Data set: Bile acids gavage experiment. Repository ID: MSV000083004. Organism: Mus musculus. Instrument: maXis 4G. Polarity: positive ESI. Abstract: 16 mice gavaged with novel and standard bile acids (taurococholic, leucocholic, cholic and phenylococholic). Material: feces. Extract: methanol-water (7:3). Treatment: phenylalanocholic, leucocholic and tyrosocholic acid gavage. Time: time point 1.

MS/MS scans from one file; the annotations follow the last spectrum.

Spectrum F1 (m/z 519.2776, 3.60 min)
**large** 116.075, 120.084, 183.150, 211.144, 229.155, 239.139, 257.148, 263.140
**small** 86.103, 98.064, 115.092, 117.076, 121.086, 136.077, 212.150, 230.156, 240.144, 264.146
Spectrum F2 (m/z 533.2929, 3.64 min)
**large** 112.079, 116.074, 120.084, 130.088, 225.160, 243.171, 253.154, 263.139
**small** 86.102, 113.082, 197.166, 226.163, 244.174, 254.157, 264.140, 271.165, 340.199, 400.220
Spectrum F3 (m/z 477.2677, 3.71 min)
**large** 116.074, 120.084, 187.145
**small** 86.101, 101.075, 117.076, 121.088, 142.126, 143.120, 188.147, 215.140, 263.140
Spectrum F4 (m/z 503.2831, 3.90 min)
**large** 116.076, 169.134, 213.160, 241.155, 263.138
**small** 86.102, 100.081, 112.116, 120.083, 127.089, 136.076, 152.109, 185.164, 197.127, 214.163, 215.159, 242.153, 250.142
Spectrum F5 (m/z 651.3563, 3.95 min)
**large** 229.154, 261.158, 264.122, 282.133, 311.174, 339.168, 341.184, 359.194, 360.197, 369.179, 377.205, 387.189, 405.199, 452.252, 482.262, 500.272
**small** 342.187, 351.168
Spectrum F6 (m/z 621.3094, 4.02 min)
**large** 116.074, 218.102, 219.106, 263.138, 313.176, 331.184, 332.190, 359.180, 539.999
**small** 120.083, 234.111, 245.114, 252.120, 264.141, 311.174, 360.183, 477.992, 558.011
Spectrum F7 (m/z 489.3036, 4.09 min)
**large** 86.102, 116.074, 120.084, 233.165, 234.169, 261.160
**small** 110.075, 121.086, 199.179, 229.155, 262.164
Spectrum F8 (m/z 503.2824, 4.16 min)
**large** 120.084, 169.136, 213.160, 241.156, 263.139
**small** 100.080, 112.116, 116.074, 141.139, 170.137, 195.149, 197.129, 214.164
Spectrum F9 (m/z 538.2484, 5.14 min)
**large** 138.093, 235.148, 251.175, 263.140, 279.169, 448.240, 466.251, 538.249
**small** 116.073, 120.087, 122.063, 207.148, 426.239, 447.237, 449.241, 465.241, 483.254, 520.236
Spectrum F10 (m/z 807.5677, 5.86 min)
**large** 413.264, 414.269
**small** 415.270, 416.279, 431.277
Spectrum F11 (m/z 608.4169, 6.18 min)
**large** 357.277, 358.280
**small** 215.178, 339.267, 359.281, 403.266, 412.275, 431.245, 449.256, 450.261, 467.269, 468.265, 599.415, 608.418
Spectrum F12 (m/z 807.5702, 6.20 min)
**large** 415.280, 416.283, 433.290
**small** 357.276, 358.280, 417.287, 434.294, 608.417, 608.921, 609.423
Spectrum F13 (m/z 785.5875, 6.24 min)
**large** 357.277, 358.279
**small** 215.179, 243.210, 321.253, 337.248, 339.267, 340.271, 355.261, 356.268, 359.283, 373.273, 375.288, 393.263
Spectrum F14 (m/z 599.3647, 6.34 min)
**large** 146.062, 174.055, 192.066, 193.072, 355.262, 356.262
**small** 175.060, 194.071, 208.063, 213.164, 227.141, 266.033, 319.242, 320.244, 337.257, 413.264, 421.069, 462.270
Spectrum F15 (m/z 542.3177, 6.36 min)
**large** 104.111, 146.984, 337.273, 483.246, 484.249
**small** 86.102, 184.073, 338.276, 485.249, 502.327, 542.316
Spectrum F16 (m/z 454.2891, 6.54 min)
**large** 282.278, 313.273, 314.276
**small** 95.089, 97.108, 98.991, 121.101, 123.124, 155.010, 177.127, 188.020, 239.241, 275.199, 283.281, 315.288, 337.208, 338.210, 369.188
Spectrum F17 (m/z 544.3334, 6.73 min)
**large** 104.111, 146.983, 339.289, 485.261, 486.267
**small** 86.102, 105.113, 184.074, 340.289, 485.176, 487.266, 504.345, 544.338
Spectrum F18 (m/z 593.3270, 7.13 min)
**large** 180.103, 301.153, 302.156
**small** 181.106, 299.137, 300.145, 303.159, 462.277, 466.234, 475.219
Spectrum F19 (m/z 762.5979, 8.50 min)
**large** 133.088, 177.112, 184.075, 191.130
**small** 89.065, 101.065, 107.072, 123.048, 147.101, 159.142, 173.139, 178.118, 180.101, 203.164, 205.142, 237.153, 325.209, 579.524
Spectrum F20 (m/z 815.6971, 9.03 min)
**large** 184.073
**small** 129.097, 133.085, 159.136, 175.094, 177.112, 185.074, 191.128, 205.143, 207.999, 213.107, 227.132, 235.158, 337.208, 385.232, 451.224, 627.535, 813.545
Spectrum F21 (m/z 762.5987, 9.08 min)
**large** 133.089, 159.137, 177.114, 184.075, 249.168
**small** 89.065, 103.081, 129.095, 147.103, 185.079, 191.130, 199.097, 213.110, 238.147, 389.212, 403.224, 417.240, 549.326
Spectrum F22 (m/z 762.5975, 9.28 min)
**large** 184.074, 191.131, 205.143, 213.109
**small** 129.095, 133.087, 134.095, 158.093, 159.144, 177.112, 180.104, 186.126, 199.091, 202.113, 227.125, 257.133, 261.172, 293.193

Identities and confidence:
F1 (519.2776): Composition C26H39N4O7+; not identified further. Class: Carboxylic acids and derivatives.
Annotated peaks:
  183.150: C10H19N2O+
  211.144: C11H19N2O2+
  229.155: C11H21N2O3+
  239.139: C12H19N2O3+
  257.148: C7H21N4O6+
  263.140: C14H19N2O3+
F2 (533.2929): Ion C27H41N4O7+, likely [M+H]+ of C27H40N4O7; structure open.
Annotated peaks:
  225.160: C12H21N2O2+
  243.171: C12H23N2O3+
  253.154: C13H21N2O3+
  263.139: C14H19N2O3+
  271.165: C13H23N2O4+
F3 (477.2677): Ion C24H37N4O6+, likely [M+H]+ of C24H36N4O6; structure open. Class: Polypeptides. Estimated probability 0.99.
Chance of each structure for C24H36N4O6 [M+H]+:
  0.13 CCC(C)C(NC(=O)C(N)C(C)O)C(=O)NC(Cc1ccccc1)C(=O)N1CCCC1C(=O)O (in silico)
  0.08 CC(C)CC(NC(=O)C(N)C(C)O)C(=O)NC(Cc1ccccc1)C(=O)N1CCCC1C(=O)O (in silico)
  0.79 none of these
Annotated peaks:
  187.145: C9H19N2O2+
  215.140: C10H19N2O3+
  263.140: C14H19N2O3+
F4 (503.2831): Composition C26H39N4O6+; not identified further.
Annotated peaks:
  136.076: C8H10NO+
  152.109: C9H14NO+
  169.134: C9H17N2O+
  197.127: C10H17N2O2+
  213.160: C11H21N2O2+
  241.155: C12H21N2O3+
  263.138: C14H19N2O3+
F5 (651.3563): Ion C32H51N4O10+, likely [M+H]+ of C32H50N4O10; structure open. Class: Carboxylic acids and derivatives. Estimated probability 0.94.
Chance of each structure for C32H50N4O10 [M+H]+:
  0.18 CC(C)CC(NC(=O)C(Cc1ccccc1)NCC(=O)C(O)C(O)C(O)CO)C(=O)NC(CC(C)C)C(=O)N1CCCC1C(=O)O (in silico)
  0.82 none of these
Annotated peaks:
  229.154: C11H21N2O3+
  261.158: C15H21N2O2+
  264.122: C14H18NO4+
  405.199: C16H29N4O8+
F6 (621.3094): Ion C30H45N4O10+, likely [M+H]+ of C30H44N4O10; structure open.
Annotated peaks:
  218.102: C9H16NO5+
  245.114: C10H17N2O5+
  252.120: C8H18N3O6+
  263.138: C14H19N2O3+
  313.176: C15H25N2O5+
  331.184: C10H27N4O8+
F7 (489.3036): Composition C26H41N4O5+; not identified further. Class: Polypeptides.
Annotated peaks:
  229.155: C11H21N2O3+
  233.165: C14H21N2O+
  261.160: C15H21N2O2+
F8 (503.2824): Composition C26H39N4O6+; not identified further. Estimated probability 0.96.
Annotated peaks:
  197.129: C10H17N2O2+
  213.160: C11H21N2O2+
  241.156: C12H21N2O3+
  263.139: C14H19N2O3+
F9 (538.2484): The ion is best explained as C26H30F2N9O2+.
Annotated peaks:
  138.093: C5H13FNO2+
  447.237: C24H29N7O2+•
  465.241: C25H30FN6O2+ (loss of CFN3)
  520.236: C26H28F2N9O+ (loss of H2O)
  538.249: precursor
F10 (807.5677): Composition C48H80NaO8+; not identified further. Class: Steroids and steroid derivatives. Estimated probability 0.96.
Chance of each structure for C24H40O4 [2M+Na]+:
  0.12 ChenoDeoxyCholic acid, CC(CCC(=O)O)C1CCC2C3C(O)CC4CC(O)CCC4(C)C3CCC12C
  0.09 Hyodeoxycholic acid, CC(CCC(=O)O)C1CCC2C3CC(O)C4CC(O)CCC4(C)C3CCC12C
  0.07 CC(CCC(=O)O)C1CCC2C3CCC4CC(O)CCC4(C)C3C(O)CC12C
  0.03 Isodeoxycholic acid, CC(CCC(=O)O)C1CCC2C3C(O)CC4CCCCC4(C)C3CC(O)C12C
  0.69 none of these
Annotated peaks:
  413.264: C24H38NaO4+
F11 (608.4169): Unknown.
F12 (807.5702): Composition C48H80NaO8+; not identified further. Class: Steroids and steroid derivatives. Estimated probability 1.00.
Annotated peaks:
  357.276: C22H38NaO2+
  415.280: C24H40NaO4+
F13 (785.5875): Composition C48H81O8+; not identified further. Class: Steroids and steroid derivatives. Estimated probability 1.00.
Chance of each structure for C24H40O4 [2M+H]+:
  0.30 Deoxycholic acid, CC(CCC(=O)O)C1CCC2C3CCC4CC(O)CCC4(C)C3CC(O)C12C
  0.13 ChenoDeoxyCholic acid, CC(CCC(=O)O)C1CCC2C3C(O)CC4CC(O)CCC4(C)C3CCC12C
  0.05 Hyodeoxycholic acid, CC(CCC(=O)O)C1CCC2C3CC(O)C4CC(O)CCC4(C)C3CCC12C
  0.04 CC(CCC(=O)O)C1CCC2C3CCC4CC(O)CCC4(C)C3C(O)CC12C
  0.03 1beta,3alpha-Dihydroxy-5beta-cholan-24-oic Acid, CC(CCC(=O)O)C1CCC2C3CCC4CC(O)CC(O)C4(C)C3CCC12C
  0.45 none of these
Annotated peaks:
  339.267: C24H35O+
  355.261: C24H35O2+
  357.277: C24H37O2+
  373.273: C24H37O3+
  375.288: C24H39O3+
  393.263: C23H37O5+
F14 (599.3647): Ion C34H51N2O7+, likely [M+NH4]+ of C34H47NO7; structure open. Class: Steroids and steroid derivatives.
Chance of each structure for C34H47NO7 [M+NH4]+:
  0.15 CC(CCC(=O)O)C1CCC2C3C(O)CC4CC(OC(=O)CC5C(=O)Nc6ccccc65)CCC4(C)C3CC(O)C12C (in silico)
  0.85 none of these
Annotated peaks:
  174.055: C10H8NO2+
  192.066: C10H10NO3+
  213.164: C16H21+
  227.141: C11H19N2O3+
  319.242: C24H31+
  320.244: C16H34NO5+
  337.257: C17H37O6+
  356.262: C23H34NO2+
  413.264: C21H37N2O6+
F15 (542.3177): Ion C26H50NNaO7P+, likely [M+Na]+ of C26H50NO7P; structure open. Class: Glycerophospholipids. Estimated probability 0.99.
Annotated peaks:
  146.984: C4H4O4P+
  483.246: C23H41NaO7P+ (loss of C3H9N)
  542.316: precursor
F16 (454.2891): [M+H]+ of LPE 16:0, C21H44NO7P (rule-based lipid annotation).
Annotated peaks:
  121.101: C9H13+
  155.010: C3H8O5P+
  282.278: C18H36NO+
  313.273: C19H37O3+
F17 (544.3334): Ion C26H52NNaO7P+, likely [M+Na]+ of C26H52NO7P; structure open. Class: Glycerophospholipids.
Annotated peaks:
  146.983: C4H4O4P+
  485.261: C23H43NaO7P+ (loss of C3H9N)
  544.338: precursor
F18 (593.3270): Composition C33H45N4O6+; not identified further. Class: Tetrapyrroles and derivatives.
Annotated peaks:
  180.103: C10H14NO2+
F19 (762.5979): Fragments are those of a phosphatidylcholine. Mass fits PC 34:0, C42H84NO8P, as [M+H]+.
Annotated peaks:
  147.101: C7H15O3+
  180.101: C10H14NO2+
  191.130: C9H19O4+
  203.164: C11H23O3+
  205.142: C10H21O4+
F20 (815.6971): [M+H]+ of SM 42:1;O2, C47H95N2O6P (rule-based lipid annotation).
Annotated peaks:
  184.073: C5H15NO4P+
  207.999: C5H7NO6P+
F21 (762.5987): phosphatidylcholine; PC 34:0; C42H84NO8P; [M+H]+.
Annotated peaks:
  147.103: C7H15O3+
  191.130: C12H17NO+•
  199.097: C10H15O4+
  249.168: C12H25O5+
  403.224: C20H36O6P+
F22 (762.5975): phosphatidylcholine; PC 34:0; C42H84NO8P; [M+H]+.
Annotated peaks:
  134.095: C9H12N+
  184.074: C5H15NO4P+
  191.131: C12H17NO+•
  205.143: C10H21O4+
  257.133: C20H17+
